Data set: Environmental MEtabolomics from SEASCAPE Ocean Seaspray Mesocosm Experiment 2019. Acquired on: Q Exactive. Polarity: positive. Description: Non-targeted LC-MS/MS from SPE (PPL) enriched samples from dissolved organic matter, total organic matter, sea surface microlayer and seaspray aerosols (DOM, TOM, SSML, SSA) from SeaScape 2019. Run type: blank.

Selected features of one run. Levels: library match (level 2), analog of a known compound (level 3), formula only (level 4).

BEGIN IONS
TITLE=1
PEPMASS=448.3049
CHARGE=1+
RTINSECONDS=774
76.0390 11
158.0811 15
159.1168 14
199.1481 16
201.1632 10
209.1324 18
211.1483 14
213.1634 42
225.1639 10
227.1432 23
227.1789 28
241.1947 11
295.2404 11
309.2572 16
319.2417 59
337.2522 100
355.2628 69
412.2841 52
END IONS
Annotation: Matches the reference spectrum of glycocholic acid. Formula C26H43NO6, ion [M+H-H2O]+, structure C12CC(O)CCC1(C)C1CC(O)C3(C)C(C(C)CCC(=O)NCC(=O)O)CCC3C1C(O)C2. (Lipids and lipid-like molecules / Steroids and steroid derivatives).
Peak formulas, by exact mass: m/z 76.0390 C2H6NO2+ | m/z 158.0811 C7H12NO3+ | m/z 159.1168 C12H15+ | m/z 199.1481 C15H19+ | m/z 201.1632 C15H21+ | m/z 209.1324 C16H17+ | m/z 211.1483 C16H19+ | m/z 213.1634 C16H21+ | m/z 225.1639 C17H21+ | m/z 227.1432 C16H19O+ | m/z 227.1789 C17H23+ | m/z 241.1947 C18H25+ | m/z 309.2572 C23H33+ | m/z 319.2417 C24H31+ | m/z 337.2522 C24H33O+ | m/z 355.2628 C24H35O2+ (loss of C2H7NO3) | m/z 412.2841 C26H38NO3+ (loss of 2 H2O)

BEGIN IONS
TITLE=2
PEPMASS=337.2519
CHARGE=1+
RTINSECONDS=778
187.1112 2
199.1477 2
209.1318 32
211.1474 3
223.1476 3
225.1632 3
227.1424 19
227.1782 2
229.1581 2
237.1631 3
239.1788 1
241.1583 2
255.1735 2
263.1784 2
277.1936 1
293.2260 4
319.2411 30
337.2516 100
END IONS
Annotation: Best ion formula, uncertain: C24H33O+. Estimated probability 0.84.
Peak formulas, by exact mass: m/z 187.1112 C13H15O+ | m/z 199.1477 C15H19+ | m/z 209.1318 C16H17+ | m/z 211.1474 C16H19+ | m/z 223.1476 C17H19+ | m/z 225.1632 C17H21+ | m/z 227.1424 C16H19O+ | m/z 227.1782 C17H23+ | m/z 229.1581 C16H21O+ | m/z 237.1631 C18H21+ | m/z 239.1788 C18H23+ (loss of C6H10O) | m/z 241.1583 C17H21O+ (loss of C7H12) | m/z 255.1735 C18H23O+ (loss of C6H10) | m/z 263.1784 C20H23+ (loss of C4H10O) | m/z 277.1936 C21H25+ (loss of C3H8O) | m/z 293.2260 C22H29+ (loss of C2H4O) | m/z 319.2411 C24H31+ (loss of H2O) | m/z 337.2516 C24H33O+ (precursor)

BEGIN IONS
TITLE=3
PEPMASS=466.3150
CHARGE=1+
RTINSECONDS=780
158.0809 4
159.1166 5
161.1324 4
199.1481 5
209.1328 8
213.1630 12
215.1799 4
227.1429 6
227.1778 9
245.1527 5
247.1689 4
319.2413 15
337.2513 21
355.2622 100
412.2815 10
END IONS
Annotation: [M+H]+ of C26H43NO6; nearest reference CC(CCC(=O)O)C1CCC2C3C(O)CC4CC(NCC(=O)O)CCC4(C)C3CC(O)C12C, or a close isomer.
Peak formulas, by exact mass: m/z 159.1166 C12H15+ | m/z 161.1324 C12H17+ | m/z 199.1481 C15H19+ | m/z 209.1328 C16H17+ | m/z 213.1630 C16H21+ | m/z 227.1429 C16H19O+ | m/z 245.1527 C16H21O2+ | m/z 247.1689 C16H23O2+ | m/z 319.2413 C24H31+ | m/z 337.2513 C24H33O+ | m/z 355.2622 C24H35O2+

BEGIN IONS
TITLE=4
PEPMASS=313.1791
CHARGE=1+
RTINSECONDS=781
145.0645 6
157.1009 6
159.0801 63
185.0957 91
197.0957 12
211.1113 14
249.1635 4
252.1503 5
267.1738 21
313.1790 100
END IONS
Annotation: Ion formula C20H25O3+; adduct and structure open. Likely class: Prenol lipids. Estimated probability 1.00.
Peak formulas, by exact mass: m/z 145.0645 C10H9O+ | m/z 157.1009 C12H13+ | m/z 159.0801 C11H11O+ | m/z 185.0957 C13H13O+ | m/z 197.0957 C14H13O+ | m/z 211.1113 C15H15O+ | m/z 249.1635 C19H21+ (loss of CH2O2 + H2O) | m/z 267.1738 C19H23O+ (loss of CH2O2) | m/z 313.1790 C20H25O3+ (precursor)

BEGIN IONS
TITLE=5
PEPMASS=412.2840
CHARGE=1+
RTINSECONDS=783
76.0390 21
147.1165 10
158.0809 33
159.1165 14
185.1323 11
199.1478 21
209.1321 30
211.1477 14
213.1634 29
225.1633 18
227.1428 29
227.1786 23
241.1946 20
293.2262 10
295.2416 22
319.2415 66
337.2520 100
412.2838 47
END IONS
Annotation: Ion formula C26H38NO3+; adduct and structure open. Likely class: Steroids and steroid derivatives. Estimated probability 0.99.
Peak formulas, by exact mass: m/z 76.0390 C2H6NO2+ | m/z 147.1165 C11H15+ | m/z 158.0809 C7H12NO3+ | m/z 159.1165 C12H15+ | m/z 185.1323 C14H17+ | m/z 199.1478 C15H19+ | m/z 209.1321 C16H17+ | m/z 211.1477 C16H19+ | m/z 213.1634 C16H21+ | m/z 225.1633 C17H21+ | m/z 227.1428 C16H19O+ | m/z 227.1786 C17H23+ | m/z 241.1946 C18H25+ | m/z 293.2262 C22H29+ | m/z 295.2416 C22H31+ | m/z 319.2415 C24H31+ (loss of C2H7NO3) | m/z 337.2520 C24H33O+ (loss of C2H5NO2) | m/z 412.2838 C26H38NO3+ (precursor)

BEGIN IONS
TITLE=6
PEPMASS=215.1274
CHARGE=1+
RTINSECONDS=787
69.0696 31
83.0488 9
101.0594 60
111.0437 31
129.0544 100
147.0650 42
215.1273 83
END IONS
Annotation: Ion formula C11H19O4+; adduct and structure open. Estimated probability 1.00.
Peak formulas, by exact mass: m/z 69.0696 C5H9+ | m/z 83.0488 C5H7O+ | m/z 101.0594 C5H9O2+ | m/z 111.0437 C6H7O2+ | m/z 129.0544 C6H9O3+ (loss of C5H10O) | m/z 147.0650 C6H11O4+ (loss of C5H8) | m/z 215.1273 C11H19O4+ (precursor)

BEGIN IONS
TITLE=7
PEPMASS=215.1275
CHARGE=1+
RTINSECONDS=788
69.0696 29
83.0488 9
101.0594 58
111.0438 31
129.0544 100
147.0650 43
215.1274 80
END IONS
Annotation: Ion formula C11H19O4+; adduct and structure open. Estimated probability 1.00.
Peak formulas, by exact mass: m/z 69.0696 C5H9+ | m/z 83.0488 C5H7O+ | m/z 101.0594 C5H9O2+ | m/z 111.0438 C6H7O2+ | m/z 129.0544 C6H9O3+ (loss of C5H10O) | m/z 147.0650 C6H11O4+ (loss of C5H8) | m/z 215.1274 C11H19O4+ (precursor)

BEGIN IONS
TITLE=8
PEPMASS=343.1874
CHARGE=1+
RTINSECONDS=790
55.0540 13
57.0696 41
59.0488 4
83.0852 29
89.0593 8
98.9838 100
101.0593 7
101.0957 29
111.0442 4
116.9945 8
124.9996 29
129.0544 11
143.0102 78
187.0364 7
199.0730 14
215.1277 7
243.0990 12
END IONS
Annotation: Likely formula C14H31O7P ([M+H]+, ion C14H32O7P+). Likely class: Organic phosphoric acids and derivatives. Estimated probability 0.97.
Peak formulas, by exact mass: m/z 55.0540 C4H7+ | m/z 57.0696 C4H9+ | m/z 59.0488 C3H7O+ | m/z 83.0852 C6H11+ | m/z 89.0593 C4H9O2+ | m/z 98.9838 H4O4P+ | m/z 101.0593 C5H9O2+ | m/z 101.0957 C6H13O+ | m/z 111.0442 C6H7O2+ | m/z 124.9996 C2H6O4P+ | m/z 129.0544 C6H9O3+ | m/z 143.0102 C2H8O5P+ | m/z 187.0364 C4H12O6P+ | m/z 199.0730 C6H16O5P+ | m/z 215.1277 C11H19O4+ | m/z 243.0990 C8H20O6P+
Structure candidates for C14H31O7P [M+H]+, most likely first: 30% bis(2-butoxyethyl) 2-hydroxyethyl phosphate, CCCCOCCOP(=O)(OCCO)OCCOCCCC | 11% CCCCOCCOCCOP(=O)(O)OCCOCCCC (in silico) | 59% something else

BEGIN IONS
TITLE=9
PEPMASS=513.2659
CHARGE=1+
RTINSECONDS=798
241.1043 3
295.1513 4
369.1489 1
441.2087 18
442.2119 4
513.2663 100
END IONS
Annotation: Likely formula C24H42O10 ([M+Na]+, ion C24H42NaO10+). Estimated probability 0.98.
Peak formulas, by exact mass: m/z 241.1043 C10H18NaO5+ | m/z 295.1513 C14H24NaO5+ | m/z 441.2087 C20H34NaO9+ (loss of C4H8O) | m/z 513.2663 C24H42NaO10+ (precursor)
Structure candidates for C24H42O10 [M+Na]+, most likely first: 14% O=C(CCCCC(=O)OCCCCOC(=O)CCCCC(=O)OCCCCO)OCCCCO | 86% something else

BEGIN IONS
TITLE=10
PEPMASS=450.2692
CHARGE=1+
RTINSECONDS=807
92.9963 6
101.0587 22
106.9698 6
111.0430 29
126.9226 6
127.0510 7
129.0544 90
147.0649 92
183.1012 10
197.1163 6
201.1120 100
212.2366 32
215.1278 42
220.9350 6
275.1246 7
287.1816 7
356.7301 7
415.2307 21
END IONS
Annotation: Ion formula C21H40NO9+; adduct and structure open. Estimated probability 0.98.
Peak formulas, by exact mass: m/z 101.0587 C5H9O2+ | m/z 111.0430 C6H7O2+ | m/z 129.0544 C6H9O3+ | m/z 147.0649 C6H11O4+ | m/z 183.1012 C10H15O3+ | m/z 197.1163 C11H17O3+ | m/z 201.1120 C10H17O4+ | m/z 212.2366 C14H30N+ | m/z 215.1278 C11H19O4+ | m/z 415.2307 C21H35O8+ (loss of H2O + NH3)

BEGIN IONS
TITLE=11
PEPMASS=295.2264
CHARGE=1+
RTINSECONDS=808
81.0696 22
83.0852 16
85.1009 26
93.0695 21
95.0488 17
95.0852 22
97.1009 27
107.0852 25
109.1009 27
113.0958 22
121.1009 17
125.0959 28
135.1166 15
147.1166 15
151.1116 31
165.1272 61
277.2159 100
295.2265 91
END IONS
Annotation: Likely formula C18H30O3 ([M+H]+, ion C18H31O3+). Estimated probability 0.84.
Peak formulas, by exact mass: m/z 81.0696 C6H9+ | m/z 83.0852 C6H11+ | m/z 85.1009 C6H13+ | m/z 93.0695 C7H9+ | m/z 95.0488 C6H7O+ | m/z 95.0852 C7H11+ | m/z 97.1009 C7H13+ | m/z 107.0852 C8H11+ | m/z 109.1009 C8H13+ | m/z 113.0958 C7H13O+ | m/z 121.1009 C9H13+ | m/z 125.0959 C8H13O+ | m/z 135.1166 C10H15+ | m/z 147.1166 C11H15+ | m/z 151.1116 C10H15O+ | m/z 165.1272 C11H17O+ | m/z 277.2159 C18H29O2+ (loss of H2O) | m/z 295.2265 C18H31O3+ (precursor)

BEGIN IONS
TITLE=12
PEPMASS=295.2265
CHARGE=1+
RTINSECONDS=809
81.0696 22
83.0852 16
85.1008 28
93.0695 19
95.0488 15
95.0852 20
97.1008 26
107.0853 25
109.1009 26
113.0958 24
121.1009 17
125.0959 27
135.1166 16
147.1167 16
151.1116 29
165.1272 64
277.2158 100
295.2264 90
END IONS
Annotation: Ion formula C18H31O3+; adduct and structure open. Estimated probability 1.00.
Peak formulas, by exact mass: m/z 81.0696 C6H9+ | m/z 83.0852 C6H11+ | m/z 85.1008 C6H13+ | m/z 93.0695 C7H9+ | m/z 95.0488 C6H7O+ | m/z 95.0852 C7H11+ | m/z 97.1008 C7H13+ | m/z 107.0853 C8H11+ | m/z 109.1009 C8H13+ | m/z 113.0958 C7H13O+ | m/z 121.1009 C9H13+ | m/z 125.0959 C8H13O+ | m/z 135.1166 C10H15+ | m/z 147.1167 C11H15+ | m/z 151.1116 C10H15O+ | m/z 165.1272 C11H17O+ | m/z 277.2158 C18H29O2+ (loss of H2O) | m/z 295.2264 C18H31O3+ (precursor)
Structure candidates for C18H30O3 [M+H]+, most likely first: 23% 8-(5-hexylfuran-2-yl)octanoic acid, CCCCCCc1ccc(CCCCCCCC(=O)O)o1 | 77% something else

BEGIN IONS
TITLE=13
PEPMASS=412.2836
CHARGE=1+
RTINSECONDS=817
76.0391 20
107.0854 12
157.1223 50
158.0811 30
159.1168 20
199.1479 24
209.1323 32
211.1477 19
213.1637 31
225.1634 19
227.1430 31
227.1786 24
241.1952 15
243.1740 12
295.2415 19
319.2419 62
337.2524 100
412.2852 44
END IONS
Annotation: Ion formula C26H38NO3+; adduct and structure open. Likely class: Steroids and steroid derivatives. Estimated probability 0.99.
Peak formulas, by exact mass: m/z 76.0391 C2H6NO2+ | m/z 107.0854 C8H11+ | m/z 157.1223 C9H17O2+ | m/z 158.0811 C7H12NO3+ | m/z 159.1168 C12H15+ | m/z 199.1479 C15H19+ | m/z 209.1323 C16H17+ | m/z 211.1477 C16H19+ | m/z 213.1637 C16H21+ | m/z 225.1634 C17H21+ | m/z 227.1430 C16H19O+ | m/z 227.1786 C17H23+ | m/z 241.1952 C18H25+ | m/z 243.1740 C17H23O+ | m/z 295.2415 C22H31+ | m/z 319.2419 C24H31+ (loss of C2H7NO3) | m/z 337.2524 C24H33O+ (loss of C2H5NO2) | m/z 412.2852 C26H38NO3+ (precursor)

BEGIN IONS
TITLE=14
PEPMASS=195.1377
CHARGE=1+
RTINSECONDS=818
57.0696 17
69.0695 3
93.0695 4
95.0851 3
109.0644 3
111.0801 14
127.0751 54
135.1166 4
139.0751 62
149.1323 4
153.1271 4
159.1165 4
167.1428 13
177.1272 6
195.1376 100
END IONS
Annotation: Ion formula C12H19O2+; adduct and structure open. Estimated probability 1.00.
Peak formulas, by exact mass: m/z 57.0696 C4H9+ | m/z 69.0695 C5H9+ | m/z 93.0695 C7H9+ | m/z 95.0851 C7H11+ | m/z 109.0644 C7H9O+ (loss of C5H10O) | m/z 111.0801 C7H11O+ (loss of C5H8O) | m/z 127.0751 C7H11O2+ (loss of C5H8) | m/z 135.1166 C10H15+ (loss of C2H4O2) | m/z 139.0751 C8H11O2+ (loss of C4H8) | m/z 149.1323 C11H17+ (loss of CH2O2) | m/z 153.1271 C10H17O+ (loss of C2H2O) | m/z 159.1165 C12H15+ (loss of 2 H2O) | m/z 167.1428 C11H19O+ (loss of CO) | m/z 177.1272 C12H17O+ (loss of H2O) | m/z 195.1376 C12H19O2+ (precursor)

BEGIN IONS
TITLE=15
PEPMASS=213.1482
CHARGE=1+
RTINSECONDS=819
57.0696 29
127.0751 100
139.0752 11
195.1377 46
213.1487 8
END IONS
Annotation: Ion formula C12H21O3+; adduct and structure open. Estimated probability 1.00.
Peak formulas, by exact mass: m/z 57.0696 C4H9+ | m/z 127.0751 C7H11O2+ (loss of C5H10O) | m/z 139.0752 C8H11O2+ (loss of C4H10O) | m/z 195.1377 C12H19O2+ (loss of H2O) | m/z 213.1487 C12H21O3+ (precursor)

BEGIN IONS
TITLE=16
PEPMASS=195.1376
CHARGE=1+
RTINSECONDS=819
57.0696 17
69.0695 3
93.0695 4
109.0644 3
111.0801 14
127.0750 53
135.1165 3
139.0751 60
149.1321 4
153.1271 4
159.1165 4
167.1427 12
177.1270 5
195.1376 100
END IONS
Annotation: Ion formula C12H19O2+; adduct and structure open. Estimated probability 1.00.
Peak formulas, by exact mass: m/z 57.0696 C4H9+ | m/z 69.0695 C5H9+ | m/z 93.0695 C7H9+ | m/z 109.0644 C7H9O+ (loss of C5H10O) | m/z 111.0801 C7H11O+ (loss of C5H8O) | m/z 127.0750 C7H11O2+ (loss of C5H8) | m/z 135.1165 C10H15+ (loss of C2H4O2) | m/z 139.0751 C8H11O2+ (loss of C4H8) | m/z 149.1321 C11H17+ (loss of CH2O2) | m/z 153.1271 C10H17O+ (loss of C2H2O) | m/z 159.1165 C12H15+ (loss of 2 H2O) | m/z 167.1427 C11H19O+ (loss of CO) | m/z 177.1270 C12H17O+ (loss of H2O) | m/z 195.1376 C12H19O2+ (precursor)

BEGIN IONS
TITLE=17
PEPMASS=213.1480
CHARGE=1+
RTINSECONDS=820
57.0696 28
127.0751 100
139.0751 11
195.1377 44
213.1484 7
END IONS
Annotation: Ion formula C12H21O3+; adduct and structure open. Estimated probability 1.00.
Peak formulas, by exact mass: m/z 57.0696 C4H9+ | m/z 127.0751 C7H11O2+ (loss of C5H10O) | m/z 139.0751 C8H11O2+ (loss of C4H10O) | m/z 195.1377 C12H19O2+ (loss of H2O) | m/z 213.1484 C12H21O3+ (precursor)

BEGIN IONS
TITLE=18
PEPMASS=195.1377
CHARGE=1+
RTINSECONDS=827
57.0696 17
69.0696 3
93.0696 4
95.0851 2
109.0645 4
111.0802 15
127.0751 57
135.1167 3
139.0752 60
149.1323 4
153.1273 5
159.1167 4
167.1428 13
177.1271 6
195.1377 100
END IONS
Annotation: Ion formula C12H19O2+; adduct and structure open. Estimated probability 1.00.
Peak formulas, by exact mass: m/z 57.0696 C4H9+ | m/z 69.0696 C5H9+ | m/z 93.0696 C7H9+ | m/z 95.0851 C7H11+ | m/z 109.0645 C7H9O+ (loss of C5H10O) | m/z 111.0802 C7H11O+ (loss of C5H8O) | m/z 127.0751 C7H11O2+ (loss of C5H8) | m/z 135.1167 C10H15+ (loss of C2H4O2) | m/z 139.0752 C8H11O2+ (loss of C4H8) | m/z 149.1323 C11H17+ (loss of CH2O2) | m/z 153.1273 C10H17O+ (loss of C2H2O) | m/z 159.1167 C12H15+ (loss of 2 H2O) | m/z 167.1428 C11H19O+ (loss of CO) | m/z 177.1271 C12H17O+ (loss of H2O) | m/z 195.1377 C12H19O2+ (precursor)

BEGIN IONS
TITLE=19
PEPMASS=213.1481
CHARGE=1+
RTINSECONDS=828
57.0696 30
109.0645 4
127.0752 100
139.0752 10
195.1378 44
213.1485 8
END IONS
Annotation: Ion formula C12H21O3+; adduct and structure open. Estimated probability 1.00.
Peak formulas, by exact mass: m/z 57.0696 C4H9+ | m/z 109.0645 C7H9O+ | m/z 127.0752 C7H11O2+ (loss of C5H10O) | m/z 139.0752 C8H11O2+ (loss of C4H10O) | m/z 195.1378 C12H19O2+ (loss of H2O) | m/z 213.1485 C12H21O3+ (precursor)

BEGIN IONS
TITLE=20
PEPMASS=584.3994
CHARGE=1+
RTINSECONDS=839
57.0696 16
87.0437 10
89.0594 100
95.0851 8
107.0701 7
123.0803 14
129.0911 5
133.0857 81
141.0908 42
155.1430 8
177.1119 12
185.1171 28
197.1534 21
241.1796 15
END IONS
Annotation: Likely formula C28H54O11 ([M+NH4]+, ion C28H58NO11+). Estimated probability 0.96.
Peak formulas, by exact mass: m/z 57.0696 C4H9+ | m/z 87.0437 C4H7O2+ | m/z 89.0594 C4H9O2+ | m/z 95.0851 C7H11+ | m/z 107.0701 C4H11O3+ | m/z 123.0803 C8H11O+ | m/z 129.0911 C7H13O2+ | m/z 133.0857 C6H13O3+ | m/z 141.0908 C8H13O2+ | m/z 155.1430 C10H19O+ | m/z 177.1119 C8H17O4+ | m/z 185.1171 C10H17O3+ | m/z 197.1534 C12H21O2+ | m/z 241.1796 C14H25O3+

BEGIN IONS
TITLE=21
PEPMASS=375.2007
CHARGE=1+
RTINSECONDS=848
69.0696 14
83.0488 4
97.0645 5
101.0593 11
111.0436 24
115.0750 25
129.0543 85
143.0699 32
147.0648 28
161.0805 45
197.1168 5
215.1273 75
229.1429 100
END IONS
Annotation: Ion formula C18H31O8+; adduct and structure open. Likely class: Carboxylic acids and derivatives. Estimated probability 1.00.
Peak formulas, by exact mass: m/z 69.0696 C5H9+ | m/z 83.0488 C5H7O+ | m/z 97.0645 C6H9O+ | m/z 101.0593 C5H9O2+ | m/z 111.0436 C6H7O2+ | m/z 115.0750 C6H11O2+ | m/z 129.0543 C6H9O3+ | m/z 143.0699 C7H11O3+ | m/z 147.0648 C6H11O4+ | m/z 161.0805 C7H13O4+ | m/z 197.1168 C11H17O3+ | m/z 215.1273 C11H19O4+ | m/z 229.1429 C12H21O4+

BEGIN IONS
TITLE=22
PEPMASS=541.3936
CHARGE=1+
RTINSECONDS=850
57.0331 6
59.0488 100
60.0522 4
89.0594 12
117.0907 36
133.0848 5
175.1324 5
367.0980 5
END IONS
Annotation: C27H56O10, seen as [M+H]+. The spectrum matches PPG (9), CC(O)COC(C)COC(C)COC(C)COC(C)COC(C)COC(C)COC(C)COC(C)CO (MSI level 2). Belongs to Organic oxygen compounds > Organooxygen compounds.
Peak formulas, by exact mass: m/z 57.0331 C3H5O+ | m/z 59.0488 C3H7O+ | m/z 117.0907 C6H13O2+ | m/z 175.1324 C9H19O3+

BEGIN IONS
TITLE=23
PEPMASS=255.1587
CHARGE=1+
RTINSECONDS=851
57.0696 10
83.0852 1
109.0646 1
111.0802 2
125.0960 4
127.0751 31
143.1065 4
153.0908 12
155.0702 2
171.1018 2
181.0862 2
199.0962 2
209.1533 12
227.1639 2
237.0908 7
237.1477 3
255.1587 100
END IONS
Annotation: Likely formula C14H22O4 ([M+H]+, ion C14H23O4+). Estimated probability 0.95.
Peak formulas, by exact mass: m/z 57.0696 C4H9+ | m/z 83.0852 C6H11+ | m/z 109.0646 C7H9O+ | m/z 111.0802 C7H11O+ | m/z 125.0960 C8H13O+ | m/z 127.0751 C7H11O2+ | m/z 143.1065 C8H15O2+ | m/z 153.0908 C9H13O2+ | m/z 155.0702 C8H11O3+ | m/z 171.1018 C9H15O3+ (loss of C5H8O) | m/z 181.0862 C10H13O3+ (loss of C4H10O) | m/z 199.0962 C10H15O4+ (loss of C4H8) | m/z 209.1533 C13H21O2+ (loss of CH2O2) | m/z 227.1639 C13H23O3+ (loss of CO) | m/z 237.1477 C14H21O3+ (loss of H2O) | m/z 255.1587 C14H23O4+ (precursor)

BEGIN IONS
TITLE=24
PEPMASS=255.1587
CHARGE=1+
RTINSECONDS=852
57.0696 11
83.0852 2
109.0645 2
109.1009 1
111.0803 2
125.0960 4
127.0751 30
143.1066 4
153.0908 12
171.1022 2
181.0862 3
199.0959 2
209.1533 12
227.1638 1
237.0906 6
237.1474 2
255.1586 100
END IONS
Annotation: Likely formula C14H22O4 ([M+H]+, ion C14H23O4+). Estimated probability 0.95.
Peak formulas, by exact mass: m/z 57.0696 C4H9+ | m/z 83.0852 C6H11+ | m/z 109.0645 C7H9O+ | m/z 109.1009 C8H13+ | m/z 111.0803 C7H11O+ | m/z 125.0960 C8H13O+ | m/z 127.0751 C7H11O2+ | m/z 143.1066 C8H15O2+ | m/z 153.0908 C9H13O2+ | m/z 171.1022 C9H15O3+ (loss of C5H8O) | m/z 181.0862 C10H13O3+ (loss of C4H10O) | m/z 199.0959 C10H15O4+ (loss of C4H8) | m/z 209.1533 C13H21O2+ (loss of CH2O2) | m/z 227.1638 C13H23O3+ (loss of CO) | m/z 237.1474 C14H21O3+ (loss of H2O) | m/z 255.1586 C14H23O4+ (precursor)

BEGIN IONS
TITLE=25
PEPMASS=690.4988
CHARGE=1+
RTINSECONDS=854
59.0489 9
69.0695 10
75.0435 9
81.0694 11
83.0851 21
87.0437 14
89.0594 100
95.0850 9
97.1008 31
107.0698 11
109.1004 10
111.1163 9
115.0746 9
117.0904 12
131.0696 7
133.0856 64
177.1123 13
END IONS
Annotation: Likely formula C33H68O13 ([M+NH4]+, ion C33H72NO13+). Likely class: Organooxygen compounds. Estimated probability 0.95.
Peak formulas, by exact mass: m/z 59.0489 C3H7O+ | m/z 69.0695 C5H9+ | m/z 75.0435 C3H7O2+ | m/z 81.0694 C6H9+ | m/z 83.0851 C6H11+ | m/z 87.0437 C4H7O2+ | m/z 89.0594 C4H9O2+ | m/z 95.0850 C7H11+ | m/z 97.1008 C7H13+ | m/z 107.0698 C4H11O3+ | m/z 109.1004 C8H13+ | m/z 111.1163 C8H15+ | m/z 115.0746 C6H11O2+ | m/z 117.0904 C6H13O2+ | m/z 131.0696 C6H11O3+ | m/z 133.0856 C6H13O3+ | m/z 177.1123 C8H17O4+
Structure candidates for C33H68O13 [M+NH4]+, most likely first: 11% OCCCCCCCCCCCOCCOCCOCCOCCOCCOCCOCCOCCOCCOCCOCCO (in silico) | 89% something else

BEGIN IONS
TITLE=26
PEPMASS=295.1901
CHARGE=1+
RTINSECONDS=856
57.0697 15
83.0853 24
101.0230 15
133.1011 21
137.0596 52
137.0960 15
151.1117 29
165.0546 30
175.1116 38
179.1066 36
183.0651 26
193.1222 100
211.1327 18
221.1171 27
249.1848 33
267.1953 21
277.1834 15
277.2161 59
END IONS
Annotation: Ion formula C17H27O4+; adduct and structure open. Estimated probability 0.99.
Peak formulas, by exact mass: m/z 57.0697 C4H9+ | m/z 83.0853 C6H11+ | m/z 101.0230 C4H5O3+ | m/z 133.1011 C10H13+ | m/z 137.0596 C8H9O2+ | m/z 137.0960 C9H13O+ | m/z 151.1117 C10H15O+ | m/z 165.0546 C9H9O3+ | m/z 175.1116 C12H15O+ | m/z 179.1066 C11H15O2+ | m/z 183.0651 C9H11O4+ | m/z 193.1222 C12H17O2+ | m/z 211.1327 C12H19O3+ (loss of C5H8O) | m/z 221.1171 C13H17O3+ (loss of C4H10O) | m/z 249.1848 C16H25O2+ (loss of CH2O2) | m/z 267.1953 C16H27O3+ (loss of CO)

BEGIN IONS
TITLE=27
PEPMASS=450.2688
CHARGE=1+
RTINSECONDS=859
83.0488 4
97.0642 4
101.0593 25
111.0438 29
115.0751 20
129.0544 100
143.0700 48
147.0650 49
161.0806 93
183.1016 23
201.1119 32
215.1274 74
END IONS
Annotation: Likely formula C21H36O9 ([M+NH4]+, ion C21H40NO9+). Estimated probability 0.97.
Peak formulas, by exact mass: m/z 83.0488 C5H7O+ | m/z 97.0642 C6H9O+ | m/z 101.0593 C5H9O2+ | m/z 111.0438 C6H7O2+ | m/z 115.0751 C6H11O2+ | m/z 129.0544 C6H9O3+ | m/z 143.0700 C7H11O3+ | m/z 147.0650 C6H11O4+ | m/z 161.0806 C7H13O4+ | m/z 183.1016 C10H15O3+ | m/z 201.1119 C10H17O4+ | m/z 215.1274 C11H19O4+

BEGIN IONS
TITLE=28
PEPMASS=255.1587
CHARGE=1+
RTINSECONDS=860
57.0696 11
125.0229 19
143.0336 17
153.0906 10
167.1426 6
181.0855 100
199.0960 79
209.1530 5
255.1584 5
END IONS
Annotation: Likely formula C14H22O4 ([M+H]+, ion C14H23O4+). Estimated probability 0.97.
Peak formulas, by exact mass: m/z 57.0696 C4H9+ | m/z 125.0229 C6H5O3+ | m/z 143.0336 C6H7O4+ | m/z 153.0906 C9H13O2+ | m/z 167.1426 C11H19O+ (loss of C3H4O3) | m/z 181.0855 C10H13O3+ (loss of C4H10O) | m/z 199.0960 C10H15O4+ (loss of C4H8) | m/z 209.1530 C13H21O2+ (loss of CH2O2) | m/z 255.1584 C14H23O4+ (precursor)
Structure candidates for C14H22O4 [M+H]+, most likely first: 6% dibutyl hex-3-ynedioate, CCCCOC(=O)CC#CCC(=O)OCCCC | 5% dibutyl 2,3-dimethylidenebutanedioate, C=C(C(=C)C(=O)OCCCC)C(=O)OCCCC | 89% something else

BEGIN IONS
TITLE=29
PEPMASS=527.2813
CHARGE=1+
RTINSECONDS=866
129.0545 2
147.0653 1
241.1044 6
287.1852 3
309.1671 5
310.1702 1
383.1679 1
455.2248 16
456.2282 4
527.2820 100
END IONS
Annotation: Likely formula C25H44O10 ([M+Na]+, ion C25H44NaO10+). Estimated probability 0.94.
Peak formulas, by exact mass: m/z 129.0545 C6H9O3+ | m/z 147.0653 C6H11O4+ | m/z 241.1044 C10H18NaO5+ | m/z 287.1852 C15H27O5+ | m/z 309.1671 C15H26NaO5+ | m/z 383.1679 C17H28NaO8+ | m/z 455.2248 C21H36NaO9+ (loss of C4H8O) | m/z 527.2820 C25H44NaO10+ (precursor)
Structure candidates for C25H44O10 [M+Na]+, most likely first: 9% CCC(O)COC(=O)CCCCC(=O)OCC(C)(C)COC(=O)CCCCC(=O)OCC(O)CC (in silico) | 3% CC(C)(COC(=O)CCCCC(=O)OCCCCO)COC(=O)CCCCC(=O)OCCCCO (in silico) | 88% something else
